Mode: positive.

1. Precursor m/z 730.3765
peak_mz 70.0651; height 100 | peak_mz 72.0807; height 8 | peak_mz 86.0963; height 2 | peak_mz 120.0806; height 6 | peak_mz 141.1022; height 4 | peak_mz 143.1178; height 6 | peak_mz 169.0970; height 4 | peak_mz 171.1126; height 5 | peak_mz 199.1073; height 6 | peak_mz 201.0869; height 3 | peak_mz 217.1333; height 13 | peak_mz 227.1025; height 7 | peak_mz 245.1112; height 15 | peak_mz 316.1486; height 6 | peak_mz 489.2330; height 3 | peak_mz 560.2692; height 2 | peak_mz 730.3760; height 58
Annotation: The ion is C35H52N7O10+. Class: Carboxylic acids and derivatives. Retention time: 4.2 min.
Fragment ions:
- 730.3760 precursor
- 245.1112 C8H15N5O4+•
- 227.1025 C10H15N2O4+
- 217.1333 C13H17N2O+
- 199.1073 C9H15N2O3+
- 171.1126 C8H15N2O2+
- 143.1178 C7H15N2O+
- 120.0806 C8H10N+
- 72.0807 C4H10N+
- 70.0651 C4H8N+

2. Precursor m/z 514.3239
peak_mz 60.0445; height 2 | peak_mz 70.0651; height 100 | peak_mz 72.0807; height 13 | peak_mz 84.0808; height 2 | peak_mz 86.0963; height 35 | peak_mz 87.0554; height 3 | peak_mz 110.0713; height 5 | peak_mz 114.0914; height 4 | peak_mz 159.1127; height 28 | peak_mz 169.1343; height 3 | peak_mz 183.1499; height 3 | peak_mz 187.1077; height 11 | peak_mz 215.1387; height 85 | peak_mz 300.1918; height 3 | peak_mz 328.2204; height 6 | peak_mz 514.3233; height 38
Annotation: C24H44N5O7+; most likely C24H43N5O7 as [M+H]+. No structure assigned. Class: Polypeptides. Retention time: 4.4 min.
Fragment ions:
- 514.3233 precursor
- 215.1387 C10H19N2O3+
- 187.1077 C8H15N2O3+
- 159.1127 C7H15N2O2+
- 114.0914 C6H12NO+
- 110.0713 C5H8N3+
- 86.0963 C5H12N+
- 72.0807 C4H10N+
- 70.0651 C4H8N+

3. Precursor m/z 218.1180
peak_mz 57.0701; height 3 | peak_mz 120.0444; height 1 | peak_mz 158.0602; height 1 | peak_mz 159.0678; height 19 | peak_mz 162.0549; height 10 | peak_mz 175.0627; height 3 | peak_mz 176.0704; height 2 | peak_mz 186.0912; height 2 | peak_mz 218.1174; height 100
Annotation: C13H16NO2+; most likely C13H15NO2 as [M+H]+. No structure assigned. Class: Quinolines and derivatives. Retention time: 4.8 min.
Fragment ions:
- 218.1174 precursor
- 186.0912 C12H12NO+
- 176.0704 C10H10NO2+
- 175.0627 C10H9NO2+•
- 162.0549 C9H8NO2+
- 159.0678 C10H9NO+•
- 57.0701 C4H9+
Possible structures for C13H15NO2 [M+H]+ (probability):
- 2-butyl-1-hydroxyquinolin-4-one, CCCCc1cc(=O)c2ccccc2n1O (0.10)
- CC(C)Cc1cc(=O)c2ccccc2n1O (in silico) (0.07)
- not listed (0.83)

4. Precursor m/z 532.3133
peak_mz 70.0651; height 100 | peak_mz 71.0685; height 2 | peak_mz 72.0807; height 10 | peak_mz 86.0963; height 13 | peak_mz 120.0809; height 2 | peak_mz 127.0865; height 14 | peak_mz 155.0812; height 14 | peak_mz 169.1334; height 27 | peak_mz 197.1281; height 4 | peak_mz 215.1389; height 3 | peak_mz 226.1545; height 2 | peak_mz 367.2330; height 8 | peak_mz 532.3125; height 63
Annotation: C27H42N5O6+; most likely C27H41N5O6 as [M+H]+. No structure assigned. Class: Polypeptides. Retention time: 4.5 min.
Fragment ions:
- 532.3125 precursor
- 367.2330 C18H31N4O4+
- 169.1334 C9H17N2O+
- 155.0812 C7H11N2O2+
- 127.0865 C6H11N2O+
- 86.0963 C5H12N+
- 72.0807 C4H10N+
- 70.0651 C4H8N+

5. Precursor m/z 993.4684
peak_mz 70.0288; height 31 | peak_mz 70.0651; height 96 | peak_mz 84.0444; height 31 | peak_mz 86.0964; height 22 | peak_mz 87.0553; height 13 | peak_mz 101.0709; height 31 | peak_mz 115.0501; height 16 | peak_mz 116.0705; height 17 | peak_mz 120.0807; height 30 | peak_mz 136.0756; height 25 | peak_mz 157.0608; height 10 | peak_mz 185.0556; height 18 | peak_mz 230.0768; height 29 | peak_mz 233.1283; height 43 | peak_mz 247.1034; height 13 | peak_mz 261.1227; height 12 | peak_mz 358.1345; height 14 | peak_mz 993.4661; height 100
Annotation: C47H65N10O14+; most likely C47H64N10O14 as [M+H]+. No structure assigned. Class: Polypeptides. Retention time: 4.6 min.
Fragment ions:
- 993.4661 precursor
- 261.1227 C14H17N2O3+
- 247.1034 C8H15N4O5+
- 233.1283 C13H17N2O2+
- 230.0768 C8H12N3O5+
- 185.0556 C7H9N2O4+
- 157.0608 C6H9N2O3+
- 136.0756 C8H10NO+
- 120.0807 C8H10N+
- 116.0705 C5H10NO2+
- 115.0501 C4H7N2O2+
- 101.0709 C4H9N2O+
- 87.0553 C3H7N2O+
- 86.0964 C5H12N+
- 84.0444 C4H6NO+
- 70.0651 C4H8N+
- 70.0288 C3H4NO+

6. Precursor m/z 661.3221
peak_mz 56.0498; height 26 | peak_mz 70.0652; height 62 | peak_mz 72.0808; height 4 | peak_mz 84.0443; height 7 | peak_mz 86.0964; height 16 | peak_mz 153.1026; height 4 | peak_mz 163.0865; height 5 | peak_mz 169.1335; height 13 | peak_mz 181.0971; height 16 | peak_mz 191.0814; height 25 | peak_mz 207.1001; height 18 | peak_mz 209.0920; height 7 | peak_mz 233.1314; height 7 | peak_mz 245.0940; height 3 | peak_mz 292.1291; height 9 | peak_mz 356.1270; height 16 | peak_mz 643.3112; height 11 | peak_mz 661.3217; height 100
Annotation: Formula only (level 4): C37H45FN4O4S, [M+H]+. Retention time: 3.9 min.
Fragment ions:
- 661.3217 precursor
- 643.3112 C37H44FN4O3S+
- 356.1270 C23H18NO3+
- 292.1291 C14H18N3O4+
- 245.0940 C10H14FN2O4+
- 209.0920 C10H13N2O3+
- 207.1001 C10H13N3O2+•
- 191.0814 C10H11N2O2+
- 181.0971 C9H13N2O2+
- 169.1335 C9H17N2O+
- 163.0865 C9H11N2O+
- 86.0964 C5H12N+
- 84.0443 C4H6NO+
- 72.0808 C4H10N+
- 70.0652 C4H8N+
- 56.0498 C3H6N+

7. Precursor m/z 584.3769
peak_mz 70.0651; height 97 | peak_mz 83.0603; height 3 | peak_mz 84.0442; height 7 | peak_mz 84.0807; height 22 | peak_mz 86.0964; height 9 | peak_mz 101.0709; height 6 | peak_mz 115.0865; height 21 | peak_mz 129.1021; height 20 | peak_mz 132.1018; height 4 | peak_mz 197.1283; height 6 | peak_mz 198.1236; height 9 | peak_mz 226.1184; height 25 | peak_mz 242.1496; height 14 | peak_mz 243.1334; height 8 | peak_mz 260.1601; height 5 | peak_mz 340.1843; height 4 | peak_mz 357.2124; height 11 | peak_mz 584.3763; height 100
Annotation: C27H50N7O7+; most likely C27H49N7O7 as [M+H]+. No structure assigned. Retention time: 3.7 min.
Fragment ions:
- 584.3763 precursor
- 357.2124 C16H29N4O5+
- 260.1601 C11H22N3O4+
- 243.1334 C11H19N2O4+
- 242.1496 C11H20N3O3+
- 226.1184 C10H16N3O3+
- 198.1236 C9H16N3O2+
- 197.1283 C10H17N2O2+
- 129.1021 C6H13N2O+
- 115.0865 C5H11N2O+
- 101.0709 C4H9N2O+
- 86.0964 C5H12N+
- 84.0807 C5H10N+
- 84.0442 C4H6NO+
- 70.0651 C4H8N+

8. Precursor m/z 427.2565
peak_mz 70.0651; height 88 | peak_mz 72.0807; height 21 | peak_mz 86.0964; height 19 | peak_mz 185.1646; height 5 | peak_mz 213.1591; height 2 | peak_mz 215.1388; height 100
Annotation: C20H35N4O6+; most likely C20H34N4O6 as [M+H]+. No structure assigned. Retention time: 4.1 min.
Fragment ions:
- 215.1388 C10H19N2O3+
- 185.1646 C10H21N2O+
- 86.0964 C5H12N+
- 72.0807 C4H10N+
- 70.0651 C4H8N+

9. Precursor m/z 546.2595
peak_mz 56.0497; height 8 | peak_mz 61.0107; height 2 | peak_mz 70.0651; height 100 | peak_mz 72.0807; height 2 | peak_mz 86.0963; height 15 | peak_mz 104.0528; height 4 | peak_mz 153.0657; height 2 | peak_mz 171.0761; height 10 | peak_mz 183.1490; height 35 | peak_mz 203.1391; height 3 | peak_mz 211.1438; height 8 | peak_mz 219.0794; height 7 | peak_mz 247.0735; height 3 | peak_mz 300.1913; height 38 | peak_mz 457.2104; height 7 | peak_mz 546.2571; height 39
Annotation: C23H40N5O8S+; most likely C23H39N5O8S as [M+H]+. No structure assigned. Retention time: 3.9 min.
Fragment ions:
- 546.2571 precursor
- 457.2104 C20H33N4O6S+
- 300.1913 C14H26N3O4+
- 211.1438 C11H19N2O2+
- 183.1490 C10H19N2O+
- 171.0761 C7H11N2O3+
- 86.0963 C5H12N+
- 70.0651 C4H8N+
- 56.0497 C3H6N+

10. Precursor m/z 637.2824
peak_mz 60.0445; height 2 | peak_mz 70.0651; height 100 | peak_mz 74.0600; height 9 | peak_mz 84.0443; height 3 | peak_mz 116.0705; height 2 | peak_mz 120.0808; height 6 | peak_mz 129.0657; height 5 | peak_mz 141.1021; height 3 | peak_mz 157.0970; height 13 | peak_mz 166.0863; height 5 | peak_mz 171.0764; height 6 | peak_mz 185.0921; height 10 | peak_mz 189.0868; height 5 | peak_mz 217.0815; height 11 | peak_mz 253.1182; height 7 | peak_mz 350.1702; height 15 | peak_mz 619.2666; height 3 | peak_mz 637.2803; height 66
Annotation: C28H41N6O11+; most likely C28H40N6O11 as [M+H]+. No structure assigned. Class: Polypeptides. Retention time: 3.9 min.
Fragment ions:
- 637.2803 precursor
- 350.1702 C17H24N3O5+
- 253.1182 C12H17N2O4+
- 217.0815 C8H13N2O5+
- 189.0868 C7H13N2O4+
- 185.0921 C8H13N2O3+
- 171.0764 C7H11N2O3+
- 166.0863 C9H12NO2+
- 157.0970 C7H13N2O2+
- 129.0657 C5H9N2O2+
- 120.0808 C8H10N+
- 74.0600 C3H8NO+
- 70.0651 C4H8N+
Possible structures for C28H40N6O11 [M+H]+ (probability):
- CC(NC(=O)C(CC(=O)O)NC(=O)C(N)C(C)O)C(=O)N1CCCC1C(=O)NC(CO)C(=O)NC(Cc1ccccc1)C(=O)O (in silico) (0.15)
- not listed (0.85)

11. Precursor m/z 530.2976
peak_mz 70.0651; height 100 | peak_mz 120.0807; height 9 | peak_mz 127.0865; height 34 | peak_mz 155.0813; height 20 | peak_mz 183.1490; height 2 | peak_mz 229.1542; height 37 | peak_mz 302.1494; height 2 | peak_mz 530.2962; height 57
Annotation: The ion is C27H40N5O6+. Class: Polypeptides. Retention time: 4.6 min.
Fragment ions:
- 530.2962 precursor
- 229.1542 C11H21N2O3+
- 155.0813 C7H11N2O2+
- 127.0865 C6H11N2O+
- 120.0807 C8H10N+
- 70.0651 C4H8N+

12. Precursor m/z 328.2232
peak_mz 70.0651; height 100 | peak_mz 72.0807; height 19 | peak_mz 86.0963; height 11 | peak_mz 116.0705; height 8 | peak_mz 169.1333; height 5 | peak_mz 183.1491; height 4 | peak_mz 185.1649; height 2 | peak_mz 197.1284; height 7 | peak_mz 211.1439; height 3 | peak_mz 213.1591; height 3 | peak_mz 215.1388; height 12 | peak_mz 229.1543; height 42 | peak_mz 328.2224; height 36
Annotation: The ion is C16H30N3O4+. Class: Carboxylic acids and derivatives. Retention time: 3.7 min.
Fragment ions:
- 328.2224 precursor
- 229.1543 C11H21N2O3+
- 215.1388 C10H19N2O3+
- 197.1284 C10H17N2O2+
- 169.1333 C9H17N2O+
- 116.0705 C5H10NO2+
- 86.0963 C5H12N+
- 72.0807 C4H10N+
- 70.0651 C4H8N+

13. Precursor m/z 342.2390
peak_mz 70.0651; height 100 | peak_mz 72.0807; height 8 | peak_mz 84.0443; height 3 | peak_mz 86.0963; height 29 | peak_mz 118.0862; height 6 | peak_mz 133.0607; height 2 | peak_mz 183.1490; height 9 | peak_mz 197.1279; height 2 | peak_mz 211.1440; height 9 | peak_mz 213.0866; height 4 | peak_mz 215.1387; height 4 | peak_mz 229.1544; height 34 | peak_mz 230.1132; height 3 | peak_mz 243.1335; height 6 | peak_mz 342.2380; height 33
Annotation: Level 2: diprotin A | C17H31N3O4 | [M+H]+ | CCC(C)C(N)C(=O)N1CCCC1C(=O)NC(C(=O)O)C(C)CC Stereochemistry is not determined. Belongs to Organic acids and derivatives > Carboxylic acids and derivatives. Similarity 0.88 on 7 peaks. Retention time: 4.2 min.
Fragment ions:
- 342.2380 precursor
- 229.1544 C11H21N2O3+
- 211.1440 C11H19N2O2+
- 183.1490 C10H19N2O+
- 86.0963 C5H12N+
- 70.0651 C4H8N+

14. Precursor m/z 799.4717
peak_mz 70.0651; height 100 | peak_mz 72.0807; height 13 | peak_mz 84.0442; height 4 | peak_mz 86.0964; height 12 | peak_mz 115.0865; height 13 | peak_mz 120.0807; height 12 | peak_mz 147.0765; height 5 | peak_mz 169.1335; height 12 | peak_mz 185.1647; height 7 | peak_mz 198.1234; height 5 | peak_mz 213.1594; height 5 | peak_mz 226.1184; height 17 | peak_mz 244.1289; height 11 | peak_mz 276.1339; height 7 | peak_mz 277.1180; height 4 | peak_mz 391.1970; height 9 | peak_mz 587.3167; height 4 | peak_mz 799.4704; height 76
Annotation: C40H63N8O9+; most likely C40H62N8O9 as [M+H]+. No structure assigned. Retention time: 4.7 min.
Fragment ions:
- 799.4704 precursor
- 587.3167 C29H43N6O7+
- 277.1180 C14H17N2O4+
- 276.1339 C14H18N3O3+
- 244.1289 C10H18N3O4+
- 226.1184 C10H16N3O3+
- 213.1594 C11H21N2O2+
- 198.1234 C9H16N3O2+
- 185.1647 C10H21N2O+
- 169.1335 C9H17N2O+
- 147.0765 C5H11N2O3+
- 120.0807 C8H10N+
- 115.0865 C5H11N2O+
- 86.0964 C5H12N+
- 84.0442 C4H6NO+
- 72.0807 C4H10N+
- 70.0651 C4H8N+

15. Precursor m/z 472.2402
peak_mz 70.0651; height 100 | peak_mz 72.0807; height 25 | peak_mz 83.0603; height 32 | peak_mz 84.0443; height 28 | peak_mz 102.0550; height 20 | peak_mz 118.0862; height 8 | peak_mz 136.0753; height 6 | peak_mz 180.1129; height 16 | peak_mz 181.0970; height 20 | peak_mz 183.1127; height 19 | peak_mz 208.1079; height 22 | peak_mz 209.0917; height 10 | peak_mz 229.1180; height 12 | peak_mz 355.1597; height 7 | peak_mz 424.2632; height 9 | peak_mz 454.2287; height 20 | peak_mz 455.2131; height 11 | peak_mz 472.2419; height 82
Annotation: C20H34N5O8+; most likely C20H33N5O8 as [M+H]+. No structure assigned. Retention time: 4.9 min.
Fragment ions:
- 472.2419 precursor
- 455.2131 C20H31N4O8+
- 454.2287 C20H32N5O7+
- 229.1180 C10H17N2O4+
- 209.0917 C10H13N2O3+
- 208.1079 C10H14N3O2+
- 183.1127 C9H15N2O2+
- 181.0970 C9H13N2O2+
- 180.1129 C9H14N3O+
- 136.0753 C8H10NO+
- 118.0862 C5H12NO2+
- 102.0550 C4H8NO2+
- 84.0443 C4H6NO+
- 83.0603 C4H7N2+
- 72.0807 C4H10N+
- 70.0651 C4H8N+
Possible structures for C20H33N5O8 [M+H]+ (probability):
- CC(C)C(NC(=O)C(CCC(=O)O)NC(=O)C1CCCN1C(=O)C(N)CCC(N)=O)C(=O)O (in silico) (0.12)
- not listed (0.88)

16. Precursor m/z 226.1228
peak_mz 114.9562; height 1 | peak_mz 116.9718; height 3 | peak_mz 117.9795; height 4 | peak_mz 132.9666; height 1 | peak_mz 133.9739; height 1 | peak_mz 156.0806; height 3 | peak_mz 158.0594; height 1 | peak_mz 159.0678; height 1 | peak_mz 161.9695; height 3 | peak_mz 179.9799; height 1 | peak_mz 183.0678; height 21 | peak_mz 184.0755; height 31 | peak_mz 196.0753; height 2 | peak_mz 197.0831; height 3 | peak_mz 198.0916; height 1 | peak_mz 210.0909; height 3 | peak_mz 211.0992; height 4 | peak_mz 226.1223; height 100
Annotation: Level 4: C15H15NO | [M+H]+. Retention time: 5.1 min.
Fragment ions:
- 226.1223 precursor
- 211.0992 C14H13NO+•
- 210.0909 C14H12NO+
- 196.0753 C13H10NO+
- 184.0755 C12H10NO+
- 183.0678 C12H9NO+•
- 156.0806 C11H10N+

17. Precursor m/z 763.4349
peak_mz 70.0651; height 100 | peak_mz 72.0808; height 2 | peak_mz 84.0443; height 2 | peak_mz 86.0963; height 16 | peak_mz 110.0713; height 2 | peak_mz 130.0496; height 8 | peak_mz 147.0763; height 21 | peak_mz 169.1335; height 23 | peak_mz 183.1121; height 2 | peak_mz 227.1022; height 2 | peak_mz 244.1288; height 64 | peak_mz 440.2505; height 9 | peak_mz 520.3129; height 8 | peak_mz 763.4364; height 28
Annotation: C36H59N8O10+; most likely C36H58N8O10 as [M+H]+. No structure assigned. Retention time: 4.6 min.
Fragment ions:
- 763.4364 precursor
- 440.2505 C20H34N5O6+
- 244.1288 C10H18N3O4+
- 169.1335 C9H17N2O+
- 147.0763 C5H11N2O3+
- 130.0496 C5H8NO3+
- 86.0963 C5H12N+
- 70.0651 C4H8N+

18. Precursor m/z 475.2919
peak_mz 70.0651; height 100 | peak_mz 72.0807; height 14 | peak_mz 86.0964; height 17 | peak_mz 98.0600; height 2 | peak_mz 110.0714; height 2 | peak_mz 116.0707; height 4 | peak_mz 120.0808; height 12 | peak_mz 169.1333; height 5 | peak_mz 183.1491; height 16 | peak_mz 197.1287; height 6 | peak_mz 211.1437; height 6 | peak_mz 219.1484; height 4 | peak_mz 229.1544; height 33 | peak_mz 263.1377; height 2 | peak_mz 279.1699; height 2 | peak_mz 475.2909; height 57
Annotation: The ion is C25H39N4O5+. Class: Polypeptides. Retention time: 4.6 min.
Fragment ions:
- 475.2909 precursor
- 229.1544 C11H21N2O3+
- 211.1437 C11H19N2O2+
- 197.1287 C10H17N2O2+
- 183.1491 C10H19N2O+
- 169.1333 C9H17N2O+
- 120.0808 C8H10N+
- 116.0707 C5H10NO2+
- 86.0964 C5H12N+
- 72.0807 C4H10N+
- 70.0651 C4H8N+

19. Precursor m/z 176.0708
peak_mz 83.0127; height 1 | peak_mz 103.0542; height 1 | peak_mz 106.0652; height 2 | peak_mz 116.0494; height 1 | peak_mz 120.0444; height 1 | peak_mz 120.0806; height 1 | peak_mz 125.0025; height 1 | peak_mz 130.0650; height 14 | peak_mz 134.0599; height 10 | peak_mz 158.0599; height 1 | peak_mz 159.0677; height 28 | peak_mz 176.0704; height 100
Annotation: C10H10NO2+; most likely C10H9NO2 as [M+H]+. No structure assigned. Class: Quinolines and derivatives. Retention time: 3.7 min.
Fragment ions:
- 176.0704 precursor
- 159.0677 C10H9NO+•
- 134.0599 C8H8NO+
- 130.0650 C9H8N+
- 106.0652 C7H8N+
Possible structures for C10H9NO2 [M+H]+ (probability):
- 1-hydroxy-2-methylquinolin-4-one, Cc1cc(=O)c2ccccc2n1O (0.46)
- not listed (0.54)

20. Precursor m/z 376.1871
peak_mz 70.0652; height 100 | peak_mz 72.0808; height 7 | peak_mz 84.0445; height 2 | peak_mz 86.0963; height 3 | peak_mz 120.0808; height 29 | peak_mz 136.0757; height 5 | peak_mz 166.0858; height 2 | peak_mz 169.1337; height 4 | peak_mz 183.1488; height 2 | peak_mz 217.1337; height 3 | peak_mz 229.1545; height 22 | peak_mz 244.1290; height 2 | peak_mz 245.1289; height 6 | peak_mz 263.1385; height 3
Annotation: C19H26N3O5+; most likely C19H25N3O5 as [M+H]+. No structure assigned. Retention time: 4.4 min.
Fragment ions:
- 245.1289 C14H17N2O2+
- 229.1545 C11H21N2O3+
- 136.0757 C8H10NO+
- 120.0808 C8H10N+
- 72.0808 C4H10N+
- 70.0652 C4H8N+

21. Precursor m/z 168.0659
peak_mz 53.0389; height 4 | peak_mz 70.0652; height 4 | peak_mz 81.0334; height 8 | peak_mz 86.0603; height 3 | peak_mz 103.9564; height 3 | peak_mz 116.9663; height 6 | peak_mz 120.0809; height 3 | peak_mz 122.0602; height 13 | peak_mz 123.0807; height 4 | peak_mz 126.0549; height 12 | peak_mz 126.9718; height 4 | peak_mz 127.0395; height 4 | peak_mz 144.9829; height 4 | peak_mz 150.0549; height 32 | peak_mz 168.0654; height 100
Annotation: C8H10NO3+; most likely C8H9NO3 as [M+H]+. No structure assigned. Retention time: 5.0 min.
Fragment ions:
- 168.0654 precursor
- 150.0549 C8H8NO2+
- 127.0395 C6H7O3+
- 126.0549 C6H8NO2+
- 122.0602 C7H8NO+
- 86.0603 C4H8NO+
- 81.0334 C5H5O+
- 70.0652 C4H8N+
- 53.0389 C4H5+
Possible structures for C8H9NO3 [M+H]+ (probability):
- Pyridoxal, Cc1ncc(CO)c(C=O)c1O (0.17)
- not listed (0.83)

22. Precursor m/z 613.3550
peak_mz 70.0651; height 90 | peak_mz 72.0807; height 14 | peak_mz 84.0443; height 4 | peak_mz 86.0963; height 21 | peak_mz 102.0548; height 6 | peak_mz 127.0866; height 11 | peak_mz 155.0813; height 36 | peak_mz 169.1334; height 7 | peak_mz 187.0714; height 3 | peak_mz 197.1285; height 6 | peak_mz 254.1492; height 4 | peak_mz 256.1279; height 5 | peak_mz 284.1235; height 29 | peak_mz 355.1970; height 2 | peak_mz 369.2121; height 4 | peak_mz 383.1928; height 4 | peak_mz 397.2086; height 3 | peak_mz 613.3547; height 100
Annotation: C28H49N6O9+; most likely C28H48N6O9 as [M+H]+. No structure assigned. Retention time: 4.0 min.
Fragment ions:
- 613.3547 precursor
- 284.1235 C12H18N3O5+
- 197.1285 C10H17N2O2+
- 169.1334 C9H17N2O+
- 155.0813 C7H11N2O2+
- 127.0866 C6H11N2O+
- 102.0548 C4H8NO2+
- 86.0963 C5H12N+
- 84.0443 C4H6NO+
- 72.0807 C4H10N+
- 70.0651 C4H8N+

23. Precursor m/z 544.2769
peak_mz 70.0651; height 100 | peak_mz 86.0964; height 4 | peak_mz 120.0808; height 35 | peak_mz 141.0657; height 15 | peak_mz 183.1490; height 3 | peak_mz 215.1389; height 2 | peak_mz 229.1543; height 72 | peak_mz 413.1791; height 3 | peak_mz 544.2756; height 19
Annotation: The ion is C27H38N5O7+. Class: Polypeptides. Retention time: 5.1 min.
Fragment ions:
- 544.2756 precursor
- 229.1543 C11H21N2O3+
- 141.0657 C6H9N2O2+
- 120.0808 C8H10N+
- 70.0651 C4H8N+

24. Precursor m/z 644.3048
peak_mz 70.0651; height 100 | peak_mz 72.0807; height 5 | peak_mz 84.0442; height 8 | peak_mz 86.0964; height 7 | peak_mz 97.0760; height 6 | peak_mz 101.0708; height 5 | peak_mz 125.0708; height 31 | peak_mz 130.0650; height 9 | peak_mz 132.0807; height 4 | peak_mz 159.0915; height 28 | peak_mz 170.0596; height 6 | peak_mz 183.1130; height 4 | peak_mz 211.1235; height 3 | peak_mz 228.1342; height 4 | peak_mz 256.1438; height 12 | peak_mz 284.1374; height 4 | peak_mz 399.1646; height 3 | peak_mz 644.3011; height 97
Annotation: C30H42N7O9+; most likely C30H41N7O9 as [M+H]+. No structure assigned. Retention time: 3.9 min.
Fragment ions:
- 644.3011 precursor
- 256.1438 C15H18N3O+
- 183.1130 C9H15N2O2+
- 170.0596 C11H8NO+
- 159.0915 C10H11N2+
- 130.0650 C9H8N+
- 125.0708 C6H9N2O+
- 101.0708 C4H9N2O+
- 97.0760 C5H9N2+
- 86.0964 C5H12N+
- 84.0442 C4H6NO+
- 72.0807 C4H10N+
- 70.0651 C4H8N+
Possible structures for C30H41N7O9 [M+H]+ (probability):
- CC(C)C(NC(=O)C(CCC(N)=O)NC(=O)C(CC(=O)O)NC(=O)C(Cc1c[nH]c2ccccc12)NC(=O)C1CCCN1)C(=O)O (in silico) (0.19)
- not listed (0.81)

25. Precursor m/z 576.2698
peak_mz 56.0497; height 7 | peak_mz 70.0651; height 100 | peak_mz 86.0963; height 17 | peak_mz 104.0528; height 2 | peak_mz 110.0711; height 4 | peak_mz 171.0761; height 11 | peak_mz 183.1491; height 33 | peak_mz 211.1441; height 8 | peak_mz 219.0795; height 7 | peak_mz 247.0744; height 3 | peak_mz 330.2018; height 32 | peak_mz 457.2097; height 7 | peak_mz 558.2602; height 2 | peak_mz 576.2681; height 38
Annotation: C24H42N5O9S+; most likely C24H41N5O9S as [M+H]+. No structure assigned. Class: Polypeptides. Retention time: 3.8 min.
Fragment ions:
- 576.2681 precursor
- 330.2018 C15H28N3O5+
- 211.1441 C11H19N2O2+
- 183.1491 C10H19N2O+
- 171.0761 C7H11N2O3+
- 110.0711 C5H8N3+
- 86.0963 C5H12N+
- 70.0651 C4H8N+
- 56.0497 C3H6N+

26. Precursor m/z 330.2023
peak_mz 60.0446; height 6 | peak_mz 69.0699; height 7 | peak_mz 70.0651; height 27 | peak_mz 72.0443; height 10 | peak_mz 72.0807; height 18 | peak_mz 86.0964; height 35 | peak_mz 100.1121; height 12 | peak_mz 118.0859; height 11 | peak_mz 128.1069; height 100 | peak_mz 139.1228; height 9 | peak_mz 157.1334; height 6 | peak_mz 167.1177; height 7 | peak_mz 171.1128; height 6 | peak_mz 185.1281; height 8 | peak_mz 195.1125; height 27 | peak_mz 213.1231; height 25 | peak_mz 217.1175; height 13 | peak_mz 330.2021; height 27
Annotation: C15H28N3O5+; most likely C15H27N3O5 as [M+H]+. No structure assigned. Class: Carboxylic acids and derivatives. Retention time: 4.2 min.
Fragment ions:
- 330.2021 precursor
- 217.1175 C9H17N2O4+
- 213.1231 C10H17N2O3+
- 195.1125 C10H15N2O2+
- 185.1281 C9H17N2O2+
- 171.1128 C8H15N2O2+
- 167.1177 C9H15N2O+
- 157.1334 C8H17N2O+
- 139.1228 C8H15N2+
- 128.1069 C7H14NO+
- 118.0859 C5H12NO2+
- 100.1121 C6H14N+
- 86.0964 C5H12N+
- 72.0807 C4H10N+
- 72.0443 C3H6NO+
- 70.0651 C4H8N+
- 69.0699 C5H9+
- 60.0446 C2H6NO+

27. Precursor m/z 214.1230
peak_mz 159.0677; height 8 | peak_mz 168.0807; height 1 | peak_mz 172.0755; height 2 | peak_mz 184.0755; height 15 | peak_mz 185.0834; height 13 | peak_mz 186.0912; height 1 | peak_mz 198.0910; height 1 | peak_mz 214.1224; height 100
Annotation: Level 4: C14H15NO | [M+H]+. Retention time: 5.0 min.
Fragment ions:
- 214.1224 precursor
- 198.0910 C13H12NO+
- 186.0912 C12H12NO+
- 185.0834 C12H11NO+•
- 184.0755 C12H10NO+
- 172.0755 C11H10NO+
- 168.0807 C12H10N+
- 159.0677 C10H9NO+•

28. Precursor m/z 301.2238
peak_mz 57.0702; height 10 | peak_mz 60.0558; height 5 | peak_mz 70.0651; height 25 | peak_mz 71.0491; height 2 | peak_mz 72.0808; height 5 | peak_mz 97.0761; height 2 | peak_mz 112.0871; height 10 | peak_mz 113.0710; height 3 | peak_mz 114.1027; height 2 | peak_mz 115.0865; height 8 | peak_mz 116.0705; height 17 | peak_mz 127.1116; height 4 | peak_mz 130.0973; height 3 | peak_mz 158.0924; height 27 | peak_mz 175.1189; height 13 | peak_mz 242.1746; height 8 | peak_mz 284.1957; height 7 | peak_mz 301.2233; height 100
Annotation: C14H29N4O3+; most likely C14H28N4O3 as [M+H]+. No structure assigned. Retention time: 4.7 min.
Fragment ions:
- 301.2233 precursor
- 284.1957 C14H26N3O3+
- 242.1746 C13H24NO3+
- 175.1189 C6H15N4O2+
- 158.0924 C6H12N3O2+
- 130.0973 C5H12N3O+
- 127.1116 C8H15O+
- 116.0705 C5H10NO2+
- 115.0865 C5H11N2O+
- 114.1027 C5H12N3+
- 113.0710 C5H9N2O+
- 112.0871 C5H10N3+
- 97.0761 C5H9N2+
- 72.0808 C4H10N+
- 71.0491 C4H7O+
- 70.0651 C4H8N+
- 57.0702 C4H9+
Possible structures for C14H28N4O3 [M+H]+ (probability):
- 5-(diaminomethylideneamino)-2-(octanoylamino)pentanoic acid, CCCCCCCC(=O)NC(CCCNC(=N)N)C(=O)O (in silico) (0.12)
- not listed (0.88)

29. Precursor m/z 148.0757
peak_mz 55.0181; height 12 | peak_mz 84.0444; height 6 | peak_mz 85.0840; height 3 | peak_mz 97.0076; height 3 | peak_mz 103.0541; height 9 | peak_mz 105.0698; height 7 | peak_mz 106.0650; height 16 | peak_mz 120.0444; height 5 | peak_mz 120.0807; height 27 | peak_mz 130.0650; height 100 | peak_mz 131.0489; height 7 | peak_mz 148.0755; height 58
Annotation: The ion is C9H10NO+. May be an in-source fragment. Retention time: 4.4 min.
Fragment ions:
- 148.0755 precursor
- 131.0489 C9H7O+
- 130.0650 C9H8N+
- 120.0807 C8H10N+
- 120.0444 C7H6NO+
- 106.0650 C7H8N+
- 105.0698 C8H9+
- 103.0541 C8H7+
- 84.0444 C4H6NO+
- 55.0181 C3H3O+

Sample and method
Source: Pseudomonas aeruginosa
Acquired on: Q Exactive
Sample: medium: Lysogeny Broth (LB); strain: isolate VVP8; extract: ethanol; health: cystic fibrosis clinical isolate; material: culture
Title: P aeruginosa specialized metabolome
